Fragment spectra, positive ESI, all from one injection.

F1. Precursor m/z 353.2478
55.0544/0.10 = C4H7+, 67.0541/0.09 = C5H7+, 69.0699/0.08 = C5H9+,
79.0541/0.09 = C6H7+, 81.0699/0.17 = C6H9+, 91.0541/0.09 = C7H7+,
93.0698/0.12 = C7H9+, 95.0855/0.15 = C7H11+, 105.0697/0.15 = C8H9+,
107.0854/0.14 = C8H11+, 109.1013/0.06 = C8H13+, 119.0854/0.11 = C9H11+,
121.1010/0.12 = C9H13+, 131.0853/0.11 = C10H11+, 133.1012/0.08 = C10H13+,
142.0774/0.05 = C11H10+•, 143.0855/0.16 = C11H11+, 145.1009/0.18 = C11H13+,
147.1167/0.05 = C11H15+, 155.0855/0.07 = C12H11+, 157.1012/0.21 = C12H13+,
159.1168/0.14 = C12H15+, 169.1008/0.09 = C13H13+, 171.1165/0.09 = C13H15+,
183.1166/0.10 = C14H15+, 185.1325/0.06 = C14H17+, 197.1325/0.11 = C15H17+,
209.1323/0.05 = C16H17+, 211.1477/0.09 = C16H19+, 225.1631/0.06 = C17H21+,
237.1635/0.06 = C18H21+, 271.0747/0.07, 271.1703/0.08,
317.2201/0.06, 335.2375/0.12 = C24H31O+ (H2O lost), 353.2468/1.00 = C24H33O2+ (precursor)
Assignment: Tentative composition C24H33O2+. May be an in-source fragment. Confidence 0.87. RT = 5.1 min

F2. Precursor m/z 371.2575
55.0545/0.11 = C4H7+, 67.0542/0.11 = C5H7+, 79.0542/0.13 = C6H7+,
81.0698/0.24 = C6H9+, 93.0698/0.20 = C7H9+, 95.0854/0.27 = C7H11+,
105.0698/0.23 = C8H9+, 107.0854/0.19 = C8H11+, 109.1010/0.09 = C8H13+,
119.0854/0.23 = C9H11+, 121.0647/0.11 = C8H9O+, 121.1010/0.15 = C9H13+,
131.0854/0.18 = C10H11+, 133.1010/0.17 = C10H13+, 143.0853/0.20 = C11H11+,
145.1009/0.26 = C11H13+, 147.1165/0.13 = C11H15+, 155.0857/0.10 = C12H11+,
157.1010/0.22 = C12H13+, 159.1166/0.22 = C12H15+, 169.1011/0.13 = C13H13+,
171.1163/0.14 = C13H15+, 173.1325/0.09 = C13H17+, 183.1167/0.18 = C14H15+,
185.1324/0.12 = C14H17+, 197.1325/0.18 = C15H17+, 199.1480/0.10 = C15H19+,
209.1322/0.11 = C16H17+, 211.1479/0.16 = C16H19+, 225.1637/0.10 = C17H21+,
252.1872/0.09 = C19H24+•, 253.1941/0.08 = C19H25+, 317.2252/0.09 = C24H29+ (3 H2O lost),
335.2358/0.21 = C24H31O+ (2 H2O lost), 353.2468/0.82 = C24H33O2+ (H2O lost), 371.2573/1.00 = C24H35O3+ (precursor)
Assignment: Ion formula C24H35O3+; adduct and structure open. Confidence 1.00. RT = 5.1 min

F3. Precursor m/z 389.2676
55.0544/0.21 = C4H7+, 67.0542/0.20 = C5H7+, 79.0541/0.23 = C6H7+,
81.0698/0.43 = C6H9+, 93.0698/0.42 = C7H9+, 95.0855/0.50 = C7H11+,
105.0698/0.44 = C8H9+, 107.0855/0.43 = C8H11+, 109.1012/0.18 = C8H13+,
119.0855/0.40 = C9H11+, 121.1011/0.25 = C9H13+, 131.0854/0.26 = C10H11+,
133.1011/0.35 = C10H13+, 135.1167/0.16 = C10H15+, 143.0856/0.21 = C11H11+,
145.1010/0.50 = C11H13+, 147.1166/0.32 = C11H15+, 155.0856/0.16 = C12H11+,
157.1012/0.29 = C12H13+, 159.1169/0.38 = C12H15+, 169.1012/0.18 = C13H13+,
171.1165/0.22 = C13H15+, 173.1323/0.20 = C13H17+, 183.1168/0.21 = C14H15+,
185.1327/0.19 = C14H17+, 197.1325/0.23 = C15H17+, 199.1475/0.14 = C15H19+,
211.1480/0.23 = C16H19+, 213.1633/0.13 = C16H21+, 247.1683/0.14 = C16H23O2+,
253.1947/0.19 = C19H25+, 255.2104/0.38 = C19H27+, 335.2365/0.29 = C24H31O+ (3 H2O lost),
353.2469/0.92 = C24H33O2+ (2 H2O lost), 371.2573/1.00 = C24H35O3+ (H2O lost), 389.2686/0.61 = C24H37O4+ (precursor)
Assignment: Ion formula C24H37O4+; adduct and structure open. Likely class: Steroids and steroid derivatives. Confidence 1.00. RT = 5.1 min

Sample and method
Organism or sample type: Mus musculus
Acquired on: Q Exactive
Preparation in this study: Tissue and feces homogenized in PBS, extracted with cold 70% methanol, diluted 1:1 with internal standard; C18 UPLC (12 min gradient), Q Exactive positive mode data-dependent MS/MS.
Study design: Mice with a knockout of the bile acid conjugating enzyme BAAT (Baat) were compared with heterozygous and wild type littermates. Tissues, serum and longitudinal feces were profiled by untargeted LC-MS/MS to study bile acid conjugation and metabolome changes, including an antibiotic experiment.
Sample: extract: 70% methanol; material: cecum
Project: BAAT knockout mouse metabolome
